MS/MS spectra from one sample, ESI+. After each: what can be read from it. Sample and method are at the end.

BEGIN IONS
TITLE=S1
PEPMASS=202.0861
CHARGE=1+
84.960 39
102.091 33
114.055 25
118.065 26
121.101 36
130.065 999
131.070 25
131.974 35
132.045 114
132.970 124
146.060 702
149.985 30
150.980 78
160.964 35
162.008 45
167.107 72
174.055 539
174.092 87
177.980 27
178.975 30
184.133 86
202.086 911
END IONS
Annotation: Ion formula C12H12NO2+; adduct and structure open. Observed at 3.1 min.
Assigned peaks: 130.065: C9H8N+ (C3H4O2 lost); 132.045: C8H6NO+ (C4H6O lost); 146.060: C9H8NO+ (C3H4O lost); 174.055: C10H8NO2+ (C2H4 lost); 174.092: C11H12NO+ (CO lost); 202.086: C12H12NO2+ (precursor)

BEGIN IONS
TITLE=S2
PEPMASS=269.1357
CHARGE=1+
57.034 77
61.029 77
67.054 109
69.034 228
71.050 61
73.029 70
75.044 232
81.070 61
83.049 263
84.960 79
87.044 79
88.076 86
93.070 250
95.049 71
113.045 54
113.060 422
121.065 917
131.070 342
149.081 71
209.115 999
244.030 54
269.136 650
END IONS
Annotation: Ion C12H22NaO5+, likely [M+Na]+ of C12H22O5; structure open. Another ion of the same compound would help confirm this. Observed at 3.3 min.
Assigned peaks: 57.034: C3H5O+; 61.029: C2H5O2+; 67.054: C5H7+; 69.034: C4H5O+; 71.050: C4H7O+ (C8H15NaO4 lost); 73.029: C3H5O2+ (C9H17NaO3 lost); 75.044: C3H7O2+ (C9H15NaO3 lost); 81.070: C6H9+ (C6H13NaO5 lost); 83.049: C5H7O+ (C7H15NaO4 lost); 87.044: C4H7O2+ (C8H15NaO3 lost); 93.070: C7H9+ (C5H13NaO5 lost); 95.049: C6H7O+ (C6H15NaO4 lost); 113.060: C6H9O2+ (C6H13NaO3 lost); 121.065: C8H9O+ (C4H13NaO4 lost); 131.070: C6H11O3+ (C6H11NaO2 lost); 149.081: C6H13O4+ (C6H9NaO lost); 209.115: C10H18NaO3+ (C2H4O2 lost); 269.136: C12H22NaO5+ (precursor)

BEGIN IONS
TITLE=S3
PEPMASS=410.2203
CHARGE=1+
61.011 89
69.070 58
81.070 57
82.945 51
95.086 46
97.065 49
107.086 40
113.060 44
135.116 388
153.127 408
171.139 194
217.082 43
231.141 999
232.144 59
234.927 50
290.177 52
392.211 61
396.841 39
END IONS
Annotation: Ion formula C18H36NO7S+; adduct and structure open. Observed at 4.0 min.
Assigned peaks: 61.011: C2H5S+; 69.070: C5H9+; 81.070: C6H9+; 95.086: C7H11+; 97.065: C6H9O+; 107.086: C8H11+; 113.060: C6H9O2+; 135.116: C10H15+; 153.127: C10H17O+; 171.139: C10H19O2+; 231.141: C12H23O2S+ (C6H13NO5 lost); 290.177: C14H28NO3S+ (C4H8O4 lost); 392.211: C18H34NO6S+ (H2O lost)

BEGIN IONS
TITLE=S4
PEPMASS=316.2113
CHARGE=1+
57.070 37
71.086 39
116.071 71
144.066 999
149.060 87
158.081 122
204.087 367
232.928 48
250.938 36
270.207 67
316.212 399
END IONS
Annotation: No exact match. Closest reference: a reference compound, CCCCCC(CC)NC(CCCC(=O)O)C(=O)O ([M+H]+ 274.2013), shifted by +42.0106 (+C2H2O). Likely C16H29NO5, observed as [M+H]+. The link is tentative. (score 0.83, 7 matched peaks). Observed at 4.0 min.
Assigned peaks: 57.070: C4H9+; 71.086: C5H11+; 116.071: C5H10NO2+; 144.066: C6H10NO3+ (C10H20O2 lost); 158.081: C7H12NO3+ (C9H18O2 lost); 204.087: C8H14NO5+ (C8H16 lost); 270.207: C15H28NO3+ (CH2O2 lost); 316.212: C16H30NO5+ (precursor)

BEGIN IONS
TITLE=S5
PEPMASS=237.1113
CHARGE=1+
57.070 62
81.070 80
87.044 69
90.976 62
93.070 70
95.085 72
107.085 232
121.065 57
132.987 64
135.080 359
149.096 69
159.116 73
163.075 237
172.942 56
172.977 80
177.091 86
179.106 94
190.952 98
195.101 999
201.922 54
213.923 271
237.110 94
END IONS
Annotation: Ion formula C13H17O4+; adduct and structure open. Observed at 4.1 min.
Assigned peaks: 57.070: C4H9+ (C9H8O4 lost); 81.070: C6H9+ (C7H8O4 lost); 87.044: C4H7O2+ (C9H10O2 lost); 93.070: C7H9+ (C6H8O4 lost); 95.085: C7H11+ (C6H6O4 lost); 107.085: C8H11+ (C5H6O4 lost); 121.065: C8H9O+ (C5H8O3 lost); 135.080: C9H11O+ (C4H6O3 lost); 149.096: C10H13O+ (C3H4O3 lost); 159.116: C12H15+ (CH2O4 lost); 163.075: C10H11O2+ (C3H6O2 lost); 177.091: C11H13O2+ (C2H4O2 lost); 195.101: C11H15O3+ (C2H2O lost); 237.110: C13H17O4+ (precursor)

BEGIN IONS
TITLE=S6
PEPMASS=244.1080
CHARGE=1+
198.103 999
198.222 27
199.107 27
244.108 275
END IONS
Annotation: Ion C13H14N3O2+, likely [M+H]+ of C13H13N3O2; structure open. Observed at 4.2 min.
Assigned peaks: 198.103: C12H12N3+ (CH2O2 lost); 244.108: C13H14N3O2+ (precursor)

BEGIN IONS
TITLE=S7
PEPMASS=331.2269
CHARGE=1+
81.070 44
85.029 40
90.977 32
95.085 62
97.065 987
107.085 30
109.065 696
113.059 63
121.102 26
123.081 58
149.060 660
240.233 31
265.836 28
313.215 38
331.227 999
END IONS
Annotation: Formula C21H30O3, ion [M+H]+. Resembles 21-hydroxyprogesterone64-85-7 (CC12CCC(=O)C=C1CCC1C2CCC2(C)C(C(=O)CO)CCC12) but not peak for peak; possibly an isomer. Class: Lipids and lipid-like molecules / Steroids and steroid derivatives. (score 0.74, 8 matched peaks). Observed at 5.0 min.
Assigned peaks: 81.070: C6H9+; 95.085: C7H11+; 97.065: C6H9O+; 107.085: C8H11+; 109.065: C7H9O+; 121.102: C9H13+; 123.081: C8H11O+; 313.215: C21H29O2+ (H2O lost); 331.227: C21H31O3+ (precursor)

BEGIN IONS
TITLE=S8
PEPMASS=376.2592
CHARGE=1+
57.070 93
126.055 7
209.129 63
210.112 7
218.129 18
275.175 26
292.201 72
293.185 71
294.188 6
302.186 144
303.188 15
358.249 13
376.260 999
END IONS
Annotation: Ion formula C21H34N3O3+; adduct and structure open. Likely class: Benzene and substituted derivatives. Observed at 5.3 min.
Assigned peaks: 57.070: C4H9+; 126.055: C6H8NO2+; 209.129: C11H17N2O2+ (C10H17NO lost); 210.112: C11H16NO3+ (C10H18N2 lost); 218.129: C12H16N3O+ (C9H18O2 lost); 275.175: C16H23N2O2+ (C5H11NO lost); 292.201: C16H26N3O2+ (C5H8O lost); 293.185: C16H25N2O3+ (C5H9N lost); 302.186: C17H24N3O2+ (C4H10O lost); 358.249: C21H32N3O2+ (H2O lost); 376.260: C21H34N3O3+ (precursor)

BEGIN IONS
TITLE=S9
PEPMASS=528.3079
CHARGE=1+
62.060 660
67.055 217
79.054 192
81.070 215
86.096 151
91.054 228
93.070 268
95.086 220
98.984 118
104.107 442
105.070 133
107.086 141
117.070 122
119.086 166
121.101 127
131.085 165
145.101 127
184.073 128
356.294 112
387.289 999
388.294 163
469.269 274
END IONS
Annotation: Ion formula C27H47NO7P+; adduct and structure open. Likely class: Glycerophospholipids. Observed at 6.2 min.
Assigned peaks: 62.060: C2H8NO+; 67.055: C5H7+; 79.054: C6H7+; 81.070: C6H9+; 86.096: C5H12N+; 91.054: C7H7+; 93.070: C7H9+; 95.086: C7H11+; 98.984: H4O4P+; 104.107: C5H14NO+; 105.070: C8H9+; 107.086: C8H11+; 117.070: C9H9+; 119.086: C9H11+; 121.101: C9H13+; 131.085: C10H11+; 145.101: C11H13+; 184.073: C5H15NO4P+; 356.294: C24H38NO+ (C3H9O6P lost); 387.289: C25H39O3+ (C2H8NO4P lost)

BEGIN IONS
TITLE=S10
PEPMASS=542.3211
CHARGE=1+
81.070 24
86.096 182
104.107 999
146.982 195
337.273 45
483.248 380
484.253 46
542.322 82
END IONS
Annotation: Ion formula C26H50NNaO7P+; adduct and structure open. Likely class: Glycerophospholipids. Observed at 6.2 min.
Assigned peaks: 86.096: C5H12N+; 104.107: C5H14NO+; 146.982: C2H5NaO4P+; 337.273: C21H37O3+; 483.248: C23H41NaO7P+ (C3H9N lost); 542.322: C26H50NNaO7P+ (precursor)

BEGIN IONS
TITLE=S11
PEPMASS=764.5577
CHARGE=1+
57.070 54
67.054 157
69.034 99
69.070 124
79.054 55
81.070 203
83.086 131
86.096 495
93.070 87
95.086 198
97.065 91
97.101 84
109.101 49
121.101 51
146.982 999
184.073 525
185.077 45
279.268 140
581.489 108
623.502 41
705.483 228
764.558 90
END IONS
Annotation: Ion C42H80NNaO7P+, likely [M+Na]+ of C42H80NO7P; structure open. Likely class: Glycerophospholipids. Observed at 7.8 min.
Assigned peaks: 57.070: C4H9+; 67.054: C5H7+; 69.034: C4H5O+; 69.070: C5H9+; 79.054: C6H7+; 81.070: C6H9+; 83.086: C6H11+; 86.096: C5H12N+; 93.070: C7H9+; 95.086: C7H11+; 97.065: C6H9O+; 97.101: C7H13+; 109.101: C8H13+; 121.101: C9H13+; 146.982: C2H5NaO4P+; 279.268: C19H35O+; 705.483: C39H71NaO7P+ (C3H9N lost); 764.558: C42H80NNaO7P+ (precursor)

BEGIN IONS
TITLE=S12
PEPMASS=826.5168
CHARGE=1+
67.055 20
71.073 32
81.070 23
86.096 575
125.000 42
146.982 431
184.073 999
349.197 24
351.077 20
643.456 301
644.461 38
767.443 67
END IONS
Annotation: Ion formula C42H78NNaO11P+; adduct and structure open. Likely class: Glycerophospholipids. Observed at 8.4 min.
Assigned peaks: 86.096: C5H12N+; 146.982: C2H5NaO4P+
